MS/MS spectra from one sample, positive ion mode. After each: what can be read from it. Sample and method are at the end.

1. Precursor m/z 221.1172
strong (>30%): 221.115 [C13H17O3+ (precursor)]
medium (5-30%): 133.100 [C10H13+] 147.080 [C10H11O+] 147.116 [C11H15+] 161.059 161.095 [C11H13O+] 161.132 165.054 [C9H9O3+] 175.111 [C12H15O+] 175.147 179.070 [C10H11O3+] 179.106 [C11H15O2+] 189.090 193.122 [C12H17O2+] 193.158 203.069 203.105 203.142
weak (<5%): 105.069 [C8H9+] 119.085 [C9H11+] 137.060 [C8H9O2+] 151.075 [C9H11O2+] 165.091 [C10H13O2+] 175.074 [C11H11O2+] 185.132 189.054 193.085 [C11H13O3+] 203.179
Annotation: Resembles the [M+H]+ spectrum of Terrecyclic Acid (C=C1C(=O)CC2C3CCC(C(=O)O)C12CC3(C)C, m/z 249.1485); the precursor differs by -C2H4. Likely C13H16O3, observed as [M+H]+. The formula is firmer than the structure. Eluted at 14.5 min.

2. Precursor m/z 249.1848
strong (>30%): 231.173 [C16H23O+] 249.183 [C16H25O2+ (precursor)]
medium (5-30%): 133.101 [C10H13+] 147.116 [C11H15+] 161.095 [C11H13O+] 165.127 [C11H17O+] 171.116 [C13H15+] 175.111 [C12H15O+] 175.147 [C13H19+] 189.091 189.127 [C13H17O+] 189.163 [C14H21+] 193.121 [C12H17O2+] 203.105 203.142 [C14H19O+] 217.121 231.101 231.139
weak (<5%): 121.100 [C9H13+] 151.112 [C10H15O+] 161.131 [C12H17+] 175.074 191.142 [C13H19O+] 203.178 [C15H23+] 205.158 [C14H21O+] 213.162 [C16H21+] 217.084 221.102
Annotation: The ion is C16H25O2+. Eluted at 14.5 min.

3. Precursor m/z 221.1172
strong (>30%): 221.116 [C13H17O3+ (precursor)]
medium (5-30%): 119.085 [C9H11+] 133.101 [C10H13+] 147.080 [C10H11O+] 147.116 [C11H15+] 161.059 161.096 [C11H13O+] 161.132 165.054 [C9H9O3+] 175.111 [C12H15O+] 175.148 179.070 [C10H11O3+] 179.106 [C11H15O2+] 189.091 193.122 [C12H17O2+] 193.158 203.070 203.105 [C13H15O2+] 203.142
weak (<5%): 123.080 [C8H11O+] 133.063 [C9H9O+] 143.084 [C11H11+] 151.074 [C9H11O2+] 165.091 [C10H13O2+] 175.075 [C11H11O2+] 185.132 189.054 193.086 [C11H13O3+]
Annotation: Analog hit: Terrecyclic Acid | C=C1C(=O)CC2C3CCC(C(=O)O)C12CC3(C)C | [M+H]+ | delta -28.0313 | -C2H4. Formula C13H16O3, [M+H]+. The scaffold is a hypothesis. Eluted at 14.7 min.

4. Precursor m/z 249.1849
strong (>30%): 231.174 [C16H23O+] 249.184 [C16H25O2+ (precursor)]
medium (5-30%): 133.100 [C10H13+] 147.116 [C11H15+] 161.096 [C11H13O+] 165.127 [C11H17O+] 175.111 [C12H15O+] 175.147 [C13H19+] 189.090 189.127 [C13H17O+] 189.163 [C14H21+] 191.143 [C13H19O+] 203.142 [C14H19O+] 217.122 231.100 231.139
weak (<5%): 119.085 [C9H11+] 151.112 [C10H15O+] 161.132 [C12H17+] 171.116 [C13H15+] 175.075 193.122 [C12H17O2+] 203.106 203.178 [C15H23+] 207.138 [C13H19O2+] 213.164 221.101 221.153 [C14H21O2+]
Annotation: The ion is C16H25O2+. Eluted at 14.7 min.

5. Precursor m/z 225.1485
strong (>30%): 165.127 [C11H17O+] 207.137 [C13H19O2+] 225.147 [C13H21O3+ (precursor)]
medium (5-30%): 95.085 [C7H11+] 97.064 [C6H9O+] 99.043 [C5H7O2+] 100.111 105.069 [C8H9+] 121.100 [C9H13+] 123.080 [C8H11O+] 133.100 [C10H13+] 147.080 [C10H11O+] 147.116 [C11H15+] 151.038 151.075 [C9H11O2+] 151.111 [C10H15O+] 165.053 165.091 [C10H13O2+] 169.100 175.110 [C12H15O+] 179.106 [C11H15O2+] 179.141 [C12H19O+] 193.085 193.122 [C12H17O2+] 197.095 197.131 207.099 207.115
Annotation: The ion is C13H21O3+. Eluted at 14.6 min.

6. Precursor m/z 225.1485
strong (>30%): 165.126 [C11H17O+] 225.147 [C13H21O3+ (precursor)]
medium (5-30%): 105.033 [C7H5O+] 107.084 [C8H11+] 119.084 [C9H11+] 123.079 [C8H11O+] 133.100 [C10H13+] 137.095 [C9H13O+] 147.079 147.116 [C11H15+] 151.074 [C9H11O2+] 151.111 [C10H15O+] 161.094 161.131 [C12H17+] 165.053 165.090 [C10H13O2+] 169.100 175.111 [C12H15O+] 179.105 [C11H15O2+] 179.142 [C12H19O+] 183.115 189.127 [C13H17O+] 193.084 193.121 [C12H17O2+] 197.095 197.130 207.099 207.136 [C13H19O2+]
Annotation: The ion is C13H21O3+. Eluted at 15.0 min.
Possible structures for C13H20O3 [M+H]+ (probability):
  Methyl jasmonate, CCC=CCC1C(=O)CCC1CC(=O)OC (0.35)
  methyl 2-[(4E)-3-oxo-4-pentylidenecyclopentyl]acetate, CCCCC=C1CC(CC(=O)OC)CC1=O (0.05)
  CCC=CCC1C2CCC1(CC(=O)OC)O2 (0.03)
  not listed (0.57)

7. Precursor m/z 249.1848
strong (>30%): 231.173 [C16H23O+] 249.184 [C16H25O2+ (precursor)]
medium (5-30%): 133.101 [C10H13+] 161.095 [C11H13O+] 175.111 [C12H15O+] 175.147 [C13H19+] 189.090 189.127 [C13H17O+] 189.163 [C14H21+] 191.142 [C13H19O+] 203.106 203.143 [C14H19O+] 207.137 [C13H19O2+] 217.121 231.100 231.138
weak (<5%): 121.101 [C9H13+] 147.116 [C11H15+] 151.111 [C10H15O+] 161.132 [C12H17+] 165.126 [C11H17O+] 167.106 [C10H15O2+] 171.116 [C13H15+] 173.132 [C13H17+] 175.075 203.179 [C15H23+] 205.157 [C14H21O+] 217.084
Annotation: The ion is C16H25O2+. Eluted at 14.9 min.

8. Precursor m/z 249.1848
strong (>30%): 231.173 [C16H23O+] 249.183 [C16H25O2+ (precursor)]
medium (5-30%): 161.095 [C11H13O+] 175.111 [C12H15O+] 175.148 [C13H19+] 189.090 189.127 [C13H17O+] 189.163 [C14H21+] 203.106 203.142 [C14H19O+] 217.121 231.100 231.139
weak (<5%): 121.102 133.101 [C10H13+] 147.116 [C11H15+] 151.111 [C10H15O+] 165.127 [C11H17O+] 167.106 [C10H15O2+] 171.116 [C13H15+] 175.074 185.132 [C14H17+] 191.143 [C13H19O+] 193.122 [C12H17O2+] 207.102 207.137 [C13H19O2+] 213.164 [C16H21+] 221.101
Annotation: The ion is C16H25O2+. Eluted at 14.3 min.

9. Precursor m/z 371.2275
strong (>30%): 89.059 [C4H9O2+] 133.085 [C6H13O3+]
medium (5-30%): 107.070 [C4H11O3+] 177.111 [C8H17O4+]
weak (<5%): 87.044 [C4H7O2+] 135.116 [C10H15+] 149.132 [C11H17+] 215.179 235.169 [C15H23O2+] 239.795 275.200 325.251 339.267
Annotation: Octaethylene glycol, OCCOCCOCCOCCOCCOCCOCCOCCO or a close isomer (C16H34O9, [M+H]+). Eluted at 14.9 min.
Possible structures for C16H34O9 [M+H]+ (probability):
  Octaethylene glycol, OCCOCCOCCOCCOCCOCCOCCOCCO (0.45)
  not listed (0.55)

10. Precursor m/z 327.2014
strong (>30%): 89.059 [C4H9O2+] 98.983 133.085 [C6H13O3+]
medium (5-30%): 107.069 [C4H11O3+] 116.994 130.085 174.992 177.111 [C8H17O4+] 211.965 253.084 295.095
weak (<5%): 87.043 [C4H7O2+] 151.095 [C6H15O4+] 165.972 197.218 267.099
Annotation: [M+H]+ of C14H30O8: heptaethylene glycol, OCCOCCOCCOCCOCCOCCOCCO. Likely class: Organooxygen compounds. Eluted at 14.9 min.
Possible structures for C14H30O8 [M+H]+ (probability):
  heptaethylene glycol, OCCOCCOCCOCCOCCOCCOCCO (0.93)
  not listed (0.07)

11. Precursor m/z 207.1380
strong (>30%): 207.137 [C13H19O2+ (precursor)]
medium (5-30%): 119.085 [C9H11+] 133.100 [C10H13+] 147.044 147.063 147.080 [C10H11O+] 147.116 [C11H15+] 149.096 [C10H13O+] 161.096 [C11H13O+] 161.132 [C12H17+] 165.091 [C10H13O2+] 175.038 189.053 189.090 189.127 [C13H17O+] 189.162
weak (<5%): 121.100 [C9H13+] 123.080 [C8H11O+] 133.064 [C9H9O+] 137.060 [C8H9O2+] 137.096 [C9H13O+] 151.075 [C9H11O2+] 165.055 165.126 [C11H17O+] 175.111 [C12H15O+] 179.070 179.106 [C11H15O2+] 179.143 [C12H19O+]
Annotation: The ion is C13H19O2+. Eluted at 14.8 min.

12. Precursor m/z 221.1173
strong (>30%): 221.116 [C13H17O3+ (precursor)]
medium (5-30%): 119.085 [C9H11+] 133.100 [C10H13+] 147.080 [C10H11O+] 147.116 [C11H15+] 161.059 161.096 [C11H13O+] 161.132 165.054 [C9H9O3+] 175.111 [C12H15O+] 175.147 179.070 [C10H11O3+] 179.106 [C11H15O2+] 189.090 193.121 [C12H17O2+] 193.158 203.069 203.106 [C13H15O2+] 203.143
weak (<5%): 133.064 [C9H9O+] 137.095 151.075 [C9H11O2+] 159.117 [C12H15+] 165.090 [C10H13O2+] 175.074 [C11H11O2+] 185.131 189.053 193.086 [C11H13O3+]
Annotation: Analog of Terrecyclic Acid (C=C1C(=O)CC2C3CCC(C(=O)O)C12CC3(C)C); mass difference -28.0313, -C2H4. So [M+H]+ of C13H16O3. The formula is firmer than the structure. Eluted at 14.8 min.

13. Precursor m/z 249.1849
strong (>30%): 231.173 [C16H23O+] 249.183 [C16H25O2+ (precursor)]
medium (5-30%): 147.116 [C11H15+] 161.095 [C11H13O+] 165.127 [C11H17O+] 175.111 [C12H15O+] 175.148 [C13H19+] 189.090 189.127 [C13H17O+] 189.163 [C14H21+] 191.142 [C13H19O+] 203.106 203.142 [C14H19O+] 217.121 231.101 231.139
weak (<5%): 119.084 [C9H11+] 133.100 [C10H13+] 151.110 [C10H15O+] 171.116 [C13H15+] 175.074 185.131 [C14H17+] 193.084 193.122 [C12H17O2+] 207.100 207.173 [C14H23O+] 213.163 [C16H21+] 221.101
Annotation: The ion is C16H25O2+. Eluted at 14.3 min.

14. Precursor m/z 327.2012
strong (>30%): 89.059 [C4H9O2+] 98.984 133.085 [C6H13O3+]
medium (5-30%): 107.070 [C4H11O3+] 116.995 174.992 177.111 [C8H17O4+] 253.087 267.101 295.096
weak (<5%): 87.044 [C4H7O2+] 149.117 211.967
Annotation: [M+H]+ of C14H30O8: heptaethylene glycol, OCCOCCOCCOCCOCCOCCOCCO. Likely class: Organooxygen compounds. Eluted at 14.9 min.
Possible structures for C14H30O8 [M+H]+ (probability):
  heptaethylene glycol, OCCOCCOCCOCCOCCOCCOCCO (0.94)
  not listed (0.06)

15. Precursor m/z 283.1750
strong (>30%): 89.059 [C4H9O2+] 133.085 [C6H13O3+]
medium (5-30%): 107.070 177.112 [C8H17O4+] 265.158
weak (<5%): 95.085 109.101 121.100 147.080 151.096 [C6H15O4+] 187.111 195.120 223.112 232.009 239.148 [C10H23O6+] 260.001
Annotation: Formula C12H26O7, ion [M+H]+. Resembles Hexaethylene glycol (OCCOCCOCCOCCOCCOCCO) but not peak for peak; possibly an isomer. Compound class: Organooxygen compounds. Eluted at 14.2 min.

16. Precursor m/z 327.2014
strong (>30%): 89.059 [C4H9O2+] 98.984 133.085 [C6H13O3+]
medium (5-30%): 107.070 [C4H11O3+] 116.995 174.991 177.112 [C8H17O4+] 253.086 267.102 295.095 309.184
weak (<5%): 87.044 130.086 151.097 211.966 253.157
Annotation: [M+H]+ of C14H30O8: heptaethylene glycol, OCCOCCOCCOCCOCCOCCOCCO. Likely class: Organooxygen compounds. Eluted at 14.7 min.
Possible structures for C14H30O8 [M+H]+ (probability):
  heptaethylene glycol, OCCOCCOCCOCCOCCOCCOCCO (0.94)
  not listed (0.06)

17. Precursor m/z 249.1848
strong (>30%): 231.173 [C16H23O+] 249.183 [C16H25O2+ (precursor)]
medium (5-30%): 133.100 [C10H13+] 147.116 [C11H15+] 161.095 [C11H13O+] 165.127 [C11H17O+] 175.111 [C12H15O+] 175.147 [C13H19+] 189.090 189.126 [C13H17O+] 189.163 [C14H21+] 203.106 203.142 [C14H19O+] 217.121 231.101 231.139
weak (<5%): 107.085 [C8H11+] 121.100 [C9H13+] 147.080 [C10H11O+] 151.111 [C10H15O+] 161.132 [C12H17+] 167.106 [C10H15O2+] 173.132 [C13H17+] 175.075 191.143 [C13H19O+] 193.122 [C12H17O2+] 205.158 [C14H21O+] 207.136 [C13H19O2+]
Annotation: The ion is C16H25O2+. Eluted at 14.9 min.

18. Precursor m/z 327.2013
strong (>30%): 89.059 [C4H9O2+] 98.984 133.085 [C6H13O3+]
medium (5-30%): 107.070 [C4H11O3+] 116.995 174.991 177.111 [C8H17O4+] 295.097
weak (<5%): 87.044 [C4H7O2+] 130.086 211.966 253.087 283.176
Annotation: [M+H]+ of C14H30O8: heptaethylene glycol, OCCOCCOCCOCCOCCOCCOCCO. Likely class: Organooxygen compounds. Eluted at 14.7 min.
Possible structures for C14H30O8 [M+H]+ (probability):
  heptaethylene glycol, OCCOCCOCCOCCOCCOCCOCCO (0.94)
  not listed (0.06)

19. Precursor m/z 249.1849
strong (>30%): 231.173 [C16H23O+] 249.184 [C16H25O2+ (precursor)]
medium (5-30%): 147.116 [C11H15+] 161.095 [C11H13O+] 175.111 [C12H15O+] 175.147 [C13H19+] 189.090 189.127 [C13H17O+] 189.163 [C14H21+] 203.142 [C14H19O+] 217.121 231.101 231.140
weak (<5%): 119.085 [C9H11+] 121.100 [C9H13+] 133.100 [C10H13+] 151.111 [C10H15O+] 161.132 [C12H17+] 165.127 [C11H17O+] 167.106 [C10H15O2+] 175.075 191.142 [C13H19O+] 193.121 [C12H17O2+] 203.105 203.179 [C15H23+] 207.137 [C13H19O2+] 213.163 [C16H21+] 217.085
Annotation: The ion is C16H25O2+. Eluted at 14.5 min.

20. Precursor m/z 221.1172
strong (>30%): 221.115 [C13H17O3+ (precursor)]
medium (5-30%): 133.101 [C10H13+] 147.080 [C10H11O+] 147.116 [C11H15+] 161.060 161.096 [C11H13O+] 161.132 165.054 [C9H9O3+] 175.111 [C12H15O+] 175.147 179.070 [C10H11O3+] 179.106 [C11H15O2+] 189.091 193.085 [C11H13O3+] 193.121 [C12H17O2+] 193.158 203.070 203.106 [C13H15O2+] 203.142
weak (<5%): 119.085 [C9H11+] 121.101 [C9H13+] 133.065 [C9H9O+] 137.060 [C8H9O2+] 151.074 [C9H11O2+] 165.091 [C10H13O2+] 175.074 [C11H11O2+] 185.133 189.055
Annotation: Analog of Terrecyclic Acid (C=C1C(=O)CC2C3CCC(C(=O)O)C12CC3(C)C); mass difference -28.0313, -C2H4. Likely C13H16O3, observed as [M+H]+. The formula is firmer than the structure. Eluted at 14.9 min.

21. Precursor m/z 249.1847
strong (>30%): 231.173 [C16H23O+] 249.183 [C16H25O2+ (precursor)]
medium (5-30%): 121.100 [C9H13+] 133.100 [C10H13+] 161.096 [C11H13O+] 175.111 [C12H15O+] 175.147 [C13H19+] 189.090 189.127 [C13H17O+] 189.163 [C14H21+] 191.142 [C13H19O+] 203.106 203.143 [C14H19O+] 217.121 231.100 231.140
weak (<5%): 119.086 [C9H11+] 147.116 [C11H15+] 151.112 [C10H15O+] 161.132 [C12H17+] 165.127 [C11H17O+] 171.115 [C13H15+] 175.076 193.121 [C12H17O2+] 203.179 [C15H23+] 205.158 [C14H21O+] 207.137 [C13H19O2+] 221.102
Annotation: The ion is C16H25O2+. Eluted at 14.7 min.

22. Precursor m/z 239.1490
strong (>30%): 89.059 [C4H9O2+] 133.085 [C6H13O3+] 239.146 [C10H23O6+ (precursor)]
medium (5-30%): 107.070 [C4H11O3+] 151.096 [C6H15O4+] 177.111 [C8H17O4+] 179.070 179.106 207.100 218.928 221.114 221.153
weak (<5%): 121.101 130.086 137.059 161.096 161.132 165.090 193.121 195.121 [C8H19O5+] 207.137
Annotation: The ion is C10H23O6+. Likely class: Organooxygen compounds. May be an in-source fragment. Eluted at 14.8 min.

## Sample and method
Source given for the study: environmental samples
Acquired on: LTQ Orbitrap Elite
Site: Tijuana River
Setting: river water (Tijuana River)
Extract: PPL solid-phase extraction
Method: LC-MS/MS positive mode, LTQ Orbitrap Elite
Material: seawater or river water
Latitude and longitude as deposited: 32.55 N, 117.08 W
Study: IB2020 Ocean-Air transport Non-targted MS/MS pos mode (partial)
